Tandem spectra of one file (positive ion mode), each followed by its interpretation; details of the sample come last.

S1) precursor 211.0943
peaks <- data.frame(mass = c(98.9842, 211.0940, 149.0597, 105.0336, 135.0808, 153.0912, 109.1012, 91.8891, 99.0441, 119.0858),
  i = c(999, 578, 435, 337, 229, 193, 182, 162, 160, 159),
  label = c(NA, "precursor", NA, "C7H5O+", "C9H11O+ (loss of H5NaO3)", "C9H13O2+ (loss of H3NaO2)", "C8H13+", NA, "C5H7O2+", "C9H11+ (loss of H5NaO4)"))
Annotation: Ion C9H16NaO4+, likely [M+Na]+ of C9H16O4; structure open. Class: Fatty Acyls. Another ion of the same compound would help confirm this. (p = 0.91). Observed at 3.1 min.

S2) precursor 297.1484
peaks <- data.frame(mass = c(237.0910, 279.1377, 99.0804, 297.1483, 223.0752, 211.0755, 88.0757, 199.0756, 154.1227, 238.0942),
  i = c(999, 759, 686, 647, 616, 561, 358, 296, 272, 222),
  label = c("C16H13O2+ (loss of C3H8O)", "C19H19O2+ (loss of H2O)", "C6H11O+", "precursor", "C15H11O2+ (loss of C4H10O)", "C14H11O2+ (loss of C5H10O)", NA, "C13H11O2+ (loss of C6H10O)", NA, NA))
Annotation: Ion C19H21O3+, likely [M+H]+ of C19H20O3; structure open. (p = 0.93). Observed at 3.2 min.
Chance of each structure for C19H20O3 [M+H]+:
  0.17 acerogenin E, O=C1CCCCc2ccc(O)c(c2)-c2cc(ccc2O)CC1
  0.83 none of these

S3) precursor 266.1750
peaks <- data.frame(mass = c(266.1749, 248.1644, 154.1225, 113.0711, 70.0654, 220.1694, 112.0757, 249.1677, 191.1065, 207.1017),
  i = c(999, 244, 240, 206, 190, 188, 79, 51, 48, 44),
  label = c("precursor", "C15H22NO2+ (loss of H2O)", "C9H16NO+", NA, "C4H8N+", "C14H22NO+ (loss of CH2O2)", "C6H10NO+", NA, "C12H15O2+ (loss of C3H9NO)", "C12H15O3+ (loss of C3H9N)"))
Annotation: The ion is C15H24NO3+. (p = 0.99). Observed at 3.3 min.

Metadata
Organism or sample type: Homo sapiens
Acquired on: Q Exactive
Study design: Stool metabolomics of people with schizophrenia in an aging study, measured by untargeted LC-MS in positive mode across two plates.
Method: positive mode, Q Exactive
Clinical group: schizophrenia
Material: stool
Data set: Schizophrenia and aging study
Keywords: Metabolomics, Stool, LC/MS
